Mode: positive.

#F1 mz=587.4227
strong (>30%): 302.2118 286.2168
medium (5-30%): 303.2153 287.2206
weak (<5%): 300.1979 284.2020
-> No confident match or formula. Retention time: 11.5 min.

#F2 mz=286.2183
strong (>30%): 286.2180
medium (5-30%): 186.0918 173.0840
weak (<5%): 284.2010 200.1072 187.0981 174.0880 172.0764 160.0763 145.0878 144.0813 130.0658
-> C19H27NO, seen as [M+H]+. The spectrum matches HMNQ, CCCCCCCCCc1[nH]c2ccccc2c(=O)c1C (MSI level 2). Ambiguous: 1-Methyl-2-nonylquinolin-4(1H)-one (CCCCCCCCCc1cc(=O)c2ccccc2n1C) fits too. Compound class: Organoheterocyclic compounds / Quinolines and derivatives. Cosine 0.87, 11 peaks. Possibly an in-source product of F1. Retention time: 11.6 min.
Fragment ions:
- 130.0658 = C9H8N+
- 144.0813 = C10H10N+
- 160.0763 = C10H10NO+
- 172.0764 = C11H10NO+
- 186.0918 = C12H12NO+
- 200.1072 = C13H14NO+ (loss of C6H14)
- 286.2180 = C19H28NO+ (precursor)

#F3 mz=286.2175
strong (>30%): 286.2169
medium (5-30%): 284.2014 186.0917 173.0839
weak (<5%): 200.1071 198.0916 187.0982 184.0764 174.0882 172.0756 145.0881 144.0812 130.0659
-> [M+H]+ of HMNQ (C19H27NO); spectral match. CCCCCCCCCc1[nH]c2ccccc2c(=O)c1C. (Organoheterocyclic compounds / Quinolines and derivatives). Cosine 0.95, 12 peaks. Retention time: 11.6 min.
Fragment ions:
- 130.0659 = C9H8N+
- 144.0812 = C10H10N+
- 172.0756 = C11H10NO+ (piece *Cc1[nH]c2ccccc2c(=O)c1C)
- 186.0917 = C12H12NO+ (piece *CCc1[nH]c2ccccc2c(=O)c1C)
- 200.1071 = C13H14NO+ (piece *CCCc1[nH]c2ccccc2c(=O)c1C)
- 286.2169 = C19H28NO+ (precursor)

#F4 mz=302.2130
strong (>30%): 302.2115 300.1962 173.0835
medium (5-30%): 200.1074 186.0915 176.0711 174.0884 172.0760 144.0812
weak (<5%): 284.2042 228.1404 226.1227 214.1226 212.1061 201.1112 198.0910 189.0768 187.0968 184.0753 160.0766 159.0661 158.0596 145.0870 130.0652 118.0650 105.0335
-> C19H27NO2, [M+H]+, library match (level 2). SMILES CCCCCCCCCc1c(C)c(O)c2ccccc2[n+]1[O-]. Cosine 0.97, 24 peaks. Retention time: 11.7 min.
Fragment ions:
- 118.0650 = C8H8N+
- 130.0652 = C9H8N+
- 144.0812 = C10H10N+
- 158.0596 = C10H8NO+
- 160.0766 = C10H10NO+
- 172.0760 = C11H10NO+
- 176.0711 = C10H10NO2+ (piece *c1c(C)c(O)c2ccccc2[n+]1[O-])
- 186.0915 = C12H12NO+
- 200.1074 = C13H14NO+
- 214.1226 = C14H16NO+ (loss of C5H12O)
- 228.1404 = C15H18NO+ (loss of C4H10O)
- 284.2042 = C19H26NO+ (loss of H2O)
- 302.2115 = C19H28NO2+ (precursor)

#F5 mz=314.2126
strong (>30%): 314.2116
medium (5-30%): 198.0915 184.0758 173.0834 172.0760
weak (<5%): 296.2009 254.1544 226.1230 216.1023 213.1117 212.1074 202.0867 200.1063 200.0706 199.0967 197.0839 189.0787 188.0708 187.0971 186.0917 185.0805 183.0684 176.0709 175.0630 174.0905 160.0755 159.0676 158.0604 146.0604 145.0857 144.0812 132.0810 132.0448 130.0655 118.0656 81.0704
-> Level 4: C20H28NO2+. Retention time: 11.7 min.
Fragment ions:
- 81.0704 = C6H9+
- 118.0656 = C8H8N+
- 130.0655 = C9H8N+
- 132.0448 = C8H6NO+
- 132.0810 = C9H10N+
- 144.0812 = C10H10N+
- 146.0604 = C9H8NO+
- 158.0604 = C10H8NO+
- 160.0755 = C10H10NO+
- 172.0760 = C11H10NO+
- 174.0905 = C11H12NO+
- 176.0709 = C10H10NO2+
- 184.0758 = C12H10NO+
- 186.0917 = C12H12NO+
- 188.0708 = C11H10NO2+
- 198.0915 = C13H12NO+
- 200.0706 = C12H10NO2+
- 200.1063 = C13H14NO+
- 202.0867 = C12H12NO2+
- 212.1074 = C14H14NO+
- 216.1023 = C13H14NO2+ (loss of C7H14)
- 226.1230 = C15H16NO+ (loss of C5H12O)
- 254.1544 = C17H20NO+ (loss of C3H8O)
- 296.2009 = C20H26NO+ (loss of H2O)
- 314.2116 = C20H28NO2+ (precursor)

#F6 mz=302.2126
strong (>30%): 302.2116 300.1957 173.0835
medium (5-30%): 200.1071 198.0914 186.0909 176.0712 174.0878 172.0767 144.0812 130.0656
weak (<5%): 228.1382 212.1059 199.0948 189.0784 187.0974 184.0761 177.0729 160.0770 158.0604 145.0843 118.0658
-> [M+H]+ of C19H27NO2; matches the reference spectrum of CCCCCCCCCc1c(C)c(O)c2ccccc2[n+]1[O-]. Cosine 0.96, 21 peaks. Retention time: 11.7 min.
Fragment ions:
- 118.0658 = C8H8N+
- 130.0656 = C9H8N+
- 144.0812 = C10H10N+
- 158.0604 = C10H8NO+
- 160.0770 = C10H10NO+
- 172.0767 = C11H10NO+
- 176.0712 = C10H10NO2+ (piece *c1c(C)c(O)c2ccccc2[n+]1[O-])
- 186.0909 = C12H12NO+
- 200.1071 = C13H14NO+
- 228.1382 = C15H18NO+ (loss of C4H10O)
- 302.2116 = C19H28NO2+ (precursor)

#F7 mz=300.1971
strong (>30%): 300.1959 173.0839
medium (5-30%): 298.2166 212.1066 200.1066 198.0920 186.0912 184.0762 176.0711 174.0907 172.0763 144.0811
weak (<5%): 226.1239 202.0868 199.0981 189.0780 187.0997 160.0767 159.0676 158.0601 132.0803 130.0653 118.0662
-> Ion C19H26NO2+, likely [M+H]+ of C19H25NO2; structure open. Class: Quinolines and derivatives. Retention time: 11.7 min.
Fragment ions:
- 118.0662 = C8H8N+
- 130.0653 = C9H8N+
- 132.0803 = C9H10N+
- 144.0811 = C10H10N+
- 158.0601 = C10H8NO+
- 160.0767 = C10H10NO+
- 172.0763 = C11H10NO+
- 174.0907 = C11H12NO+
- 176.0711 = C10H10NO2+
- 184.0762 = C12H10NO+
- 186.0912 = C12H12NO+
- 198.0920 = C13H12NO+
- 200.1066 = C13H14NO+
- 202.0868 = C12H12NO2+ (loss of C7H14)
- 212.1066 = C14H14NO+ (loss of C5H12O)
- 226.1239 = C15H16NO+ (loss of C4H10O)
- 300.1959 = C19H26NO2+ (precursor)
Possible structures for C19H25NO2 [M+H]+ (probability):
- 1-hydroxy-3-methyl-2-[(E)-non-2-enyl]quinolin-4-one, CCCCCCC=CCc1c(C)c(=O)c2ccccc2n1O, p=40%
- something else, p=60%

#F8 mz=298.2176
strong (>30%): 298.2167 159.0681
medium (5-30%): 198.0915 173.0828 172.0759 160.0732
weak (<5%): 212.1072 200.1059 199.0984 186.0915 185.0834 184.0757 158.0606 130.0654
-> C20H27NO, [M+H]+: C(CCC=CCc1cc(=O)c2ccccc2[nH]1)CCCCC or an isomer (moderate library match). The spectrum does not place double bonds or branches. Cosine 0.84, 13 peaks. Retention time: 11.7 min.
Fragment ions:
- 130.0654 = C9H8N+
- 158.0606 = C10H8NO+
- 172.0759 = C11H10NO+
- 184.0757 = C12H10NO+
- 186.0915 = C12H12NO+
- 198.0915 = C13H12NO+
- 200.1059 = C13H14NO+ (loss of C7H14)
- 298.2167 = C20H28NO+ (precursor)

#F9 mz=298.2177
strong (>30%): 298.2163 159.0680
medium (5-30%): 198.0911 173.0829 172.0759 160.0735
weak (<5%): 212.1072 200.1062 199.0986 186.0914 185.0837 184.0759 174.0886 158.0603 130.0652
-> [M+H]+ of C20H27NO; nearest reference CCCCCCCCC=CCc1cc(=O)c2ccccc2[nH]1, or a close isomer. Branching and double-bond position are not determined by this spectrum. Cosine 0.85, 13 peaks. Retention time: 11.8 min.
Fragment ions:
- 130.0652 = C9H8N+
- 158.0603 = C10H8NO+
- 172.0759 = C11H10NO+
- 184.0759 = C12H10NO+
- 186.0914 = C12H12NO+
- 198.0911 = C13H12NO+
- 200.1062 = C13H14NO+ (loss of C7H14)
- 298.2163 = C20H28NO+ (precursor)

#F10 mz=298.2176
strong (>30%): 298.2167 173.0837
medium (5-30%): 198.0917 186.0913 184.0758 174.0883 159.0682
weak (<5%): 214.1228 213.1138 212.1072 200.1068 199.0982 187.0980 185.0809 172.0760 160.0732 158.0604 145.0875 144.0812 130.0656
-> Ion C20H28NO+, likely [M+H]+ of C20H27NO; structure open. Class: Quinolines and derivatives. Retention time: 11.8 min.
Fragment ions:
- 144.0812 = C10H10N+
- 172.0760 = C11H10NO+
- 184.0758 = C12H10NO+
- 186.0913 = C12H12NO+
- 198.0917 = C13H12NO+
- 200.1068 = C13H14NO+ (loss of C7H14)
- 212.1072 = C14H14NO+ (loss of C6H14)
- 298.2167 = C20H28NO+ (precursor)
Possible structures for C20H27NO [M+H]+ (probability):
- 2-dec-2-enyl-3-methyl-1H-quinolin-4-one, CCCCCCCC=CCc1[nH]c2ccccc2c(=O)c1C (in silico), p=8%
- 3-ethyl-2-non-2-enyl-1H-quinolin-4-one, CCCCCCC=CCc1[nH]c2ccccc2c(=O)c1CC, p=7%
- 1,3-dimethyl-2-[(E)-non-2-enyl]quinolin-4-one, CCCCCCC=CCc1c(C)c(=O)c2ccccc2n1C, p=4%
- something else, p=81%

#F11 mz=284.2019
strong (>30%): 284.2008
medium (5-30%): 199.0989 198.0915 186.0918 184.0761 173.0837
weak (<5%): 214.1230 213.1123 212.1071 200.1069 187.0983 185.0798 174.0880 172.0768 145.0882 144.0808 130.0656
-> Ion C19H26NO+; neutral C19H25NO, RDBE 8; structure open. Retention time: 11.8 min.
Fragment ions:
- 144.0808 = C10H10N+
- 172.0768 = C11H10NO+
- 184.0761 = C12H10NO+
- 186.0918 = C12H12NO+ (loss of C7H14)
- 198.0915 = C13H12NO+ (loss of C6H14)
- 200.1069 = C13H14NO+ (loss of C6H12)
- 212.1071 = C14H14NO+ (loss of C5H12)
- 284.2008 = C19H26NO+ (precursor)

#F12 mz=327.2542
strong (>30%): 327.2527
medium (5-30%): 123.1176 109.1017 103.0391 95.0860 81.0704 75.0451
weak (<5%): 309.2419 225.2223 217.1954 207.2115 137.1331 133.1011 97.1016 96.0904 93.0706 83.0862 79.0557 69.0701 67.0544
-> Ion C19H35O4+, likely [M+H]+ of C19H34O4; structure open. Retention time: 11.8 min.
Fragment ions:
- 67.0544 = C5H7+
- 69.0701 = C5H9+
- 75.0451 = C3H7O2+
- 79.0557 = C6H7+
- 81.0704 = C6H9+
- 83.0862 = C6H11+
- 93.0706 = C7H9+
- 95.0860 = C7H11+
- 97.1016 = C7H13+
- 103.0391 = C4H7O3+
- 109.1017 = C8H13+
- 123.1176 = C9H15+
- 133.1011 = C10H13+
- 137.1331 = C10H17+
- 207.2115 = C15H27+
- 217.1954 = C16H25+
- 225.2223 = C15H29O+
- 309.2419 = C19H33O3+ (loss of H2O)
- 327.2527 = C19H35O4+ (precursor)

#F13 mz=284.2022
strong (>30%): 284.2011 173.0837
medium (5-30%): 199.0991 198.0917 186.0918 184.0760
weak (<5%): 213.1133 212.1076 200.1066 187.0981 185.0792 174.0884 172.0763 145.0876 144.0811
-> C19H26NO+ fits the precursor and fragments; [M+H]+ of C19H25NO. Structure not assigned. Retention time: 11.8 min.
Fragment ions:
- 144.0811 = C10H10N+
- 172.0763 = C11H10NO+
- 184.0760 = C12H10NO+
- 186.0918 = C12H12NO+ (loss of C7H14)
- 198.0917 = C13H12NO+ (loss of C6H14)
- 200.1066 = C13H14NO+ (loss of C6H12)
- 212.1076 = C14H14NO+ (loss of C5H12)
- 284.2011 = C19H26NO+ (precursor)

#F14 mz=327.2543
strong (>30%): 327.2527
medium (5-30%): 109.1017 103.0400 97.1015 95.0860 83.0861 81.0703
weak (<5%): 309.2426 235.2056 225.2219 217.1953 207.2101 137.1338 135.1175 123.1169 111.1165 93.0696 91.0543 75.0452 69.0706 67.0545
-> The ion is C19H35O4+. Retention time: 11.8 min.
Fragment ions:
- 67.0545 = C5H7+
- 69.0706 = C5H9+
- 75.0452 = C3H7O2+
- 81.0703 = C6H9+
- 83.0861 = C6H11+
- 91.0543 = C7H7+
- 93.0696 = C7H9+
- 95.0860 = C7H11+
- 97.1015 = C7H13+
- 103.0400 = C4H7O3+
- 109.1017 = C8H13+
- 111.1165 = C8H15+
- 123.1169 = C9H15+
- 135.1175 = C10H15+
- 137.1338 = C10H17+
- 207.2101 = C15H27+
- 217.1953 = C16H25+
- 225.2219 = C15H29O+
- 235.2056 = C16H27O+ (loss of C3H8O3)
- 309.2426 = C19H33O3+ (loss of H2O)
- 327.2527 = C19H35O4+ (precursor)

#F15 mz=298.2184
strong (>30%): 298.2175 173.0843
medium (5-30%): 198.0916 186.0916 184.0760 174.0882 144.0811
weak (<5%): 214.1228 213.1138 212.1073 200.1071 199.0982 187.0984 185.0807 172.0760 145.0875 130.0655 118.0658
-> Ion C20H28NO+, likely [M+H]+ of C20H27NO; structure open. Class: Quinolines and derivatives. Retention time: 11.8 min.
Fragment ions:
- 144.0811 = C10H10N+
- 172.0760 = C11H10NO+
- 184.0760 = C12H10NO+
- 186.0916 = C12H12NO+
- 198.0916 = C13H12NO+
- 200.1071 = C13H14NO+ (loss of C7H14)
- 212.1073 = C14H14NO+ (loss of C6H14)
- 298.2175 = C20H28NO+ (precursor)
Possible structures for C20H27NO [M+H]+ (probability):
- 2-dec-2-enyl-3-methyl-1H-quinolin-4-one, CCCCCCCC=CCc1[nH]c2ccccc2c(=O)c1C (in silico), p=8%
- 3-ethyl-2-non-2-enyl-1H-quinolin-4-one, CCCCCCC=CCc1[nH]c2ccccc2c(=O)c1CC, p=7%
- 1,3-dimethyl-2-[(E)-non-2-enyl]quinolin-4-one, CCCCCCC=CCc1c(C)c(=O)c2ccccc2n1C, p=4%
- something else, p=81%

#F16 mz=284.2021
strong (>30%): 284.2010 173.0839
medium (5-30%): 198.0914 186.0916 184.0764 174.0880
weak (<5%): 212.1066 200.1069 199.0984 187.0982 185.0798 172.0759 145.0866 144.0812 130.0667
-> Formula only (level 4): C19H25NO, [M+H]+. Retention time: 11.8 min.
Fragment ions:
- 144.0812 = C10H10N+
- 172.0759 = C11H10NO+
- 184.0764 = C12H10NO+
- 186.0916 = C12H12NO+ (loss of C7H14)
- 198.0914 = C13H12NO+ (loss of C6H14)
- 200.1069 = C13H14NO+ (loss of C6H12)
- 212.1066 = C14H14NO+ (loss of C5H12)
- 284.2010 = C19H26NO+ (precursor)

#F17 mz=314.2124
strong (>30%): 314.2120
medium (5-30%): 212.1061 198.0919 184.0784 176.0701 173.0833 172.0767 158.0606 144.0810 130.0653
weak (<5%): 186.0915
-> Ion C20H28NO2+, likely [M+H]+ of C20H27NO2; structure open. Class: Quinolines and derivatives. Retention time: 11.9 min.
Fragment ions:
- 130.0653 = C9H8N+
- 144.0810 = C10H10N+
- 158.0606 = C10H8NO+
- 172.0767 = C11H10NO+
- 176.0701 = C10H10NO2+
- 186.0915 = C12H12NO+
- 198.0919 = C13H12NO+
- 212.1061 = C14H14NO+
- 314.2120 = C20H28NO2+ (precursor)
Possible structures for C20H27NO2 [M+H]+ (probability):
- 1-methoxy-3-methyl-2-[(E)-non-2-enyl]quinolin-4-one, CCCCCCC=CCc1c(C)c(=O)c2ccccc2n1OC, p=13%
- 2-((Z)-undec-4'-enyl)-4-hydroxyquinoline N-oxide, CCCCCCC=CCCCc1cc(O)c2ccccc2[n+]1[O-], p=7%
- CCCCCCCC=CCc1c(C)c(O)c2ccccc2[n+]1[O-] (in silico), p=6%
- something else, p=74%

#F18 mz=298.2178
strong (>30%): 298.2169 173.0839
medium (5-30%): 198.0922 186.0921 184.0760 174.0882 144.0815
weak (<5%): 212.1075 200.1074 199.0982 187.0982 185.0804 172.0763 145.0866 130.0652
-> Ion C20H28NO+, likely [M+H]+ of C20H27NO; structure open. Class: Quinolines and derivatives. Retention time: 12.0 min.
Fragment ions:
- 144.0815 = C10H10N+
- 172.0763 = C11H10NO+
- 184.0760 = C12H10NO+
- 186.0921 = C12H12NO+
- 198.0922 = C13H12NO+
- 200.1074 = C13H14NO+ (loss of C7H14)
- 212.1075 = C14H14NO+ (loss of C6H14)
- 298.2169 = C20H28NO+ (precursor)
Possible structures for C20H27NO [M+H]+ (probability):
- 2-dec-2-enyl-3-methyl-1H-quinolin-4-one, CCCCCCCC=CCc1[nH]c2ccccc2c(=O)c1C (in silico), p=8%
- 3-ethyl-2-non-2-enyl-1H-quinolin-4-one, CCCCCCC=CCc1[nH]c2ccccc2c(=O)c1CC, p=7%
- 1,3-dimethyl-2-[(E)-non-2-enyl]quinolin-4-one, CCCCCCC=CCc1c(C)c(=O)c2ccccc2n1C, p=4%
- something else, p=81%

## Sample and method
Sample origin: Burkholderia
Instrument: impact
Strain: Burkholderia multivorans CF-1
Extract: ethyl acetate
Medium: LB
Time: 48 h
Dataset: Burkholderia trimethoprim LB
Repository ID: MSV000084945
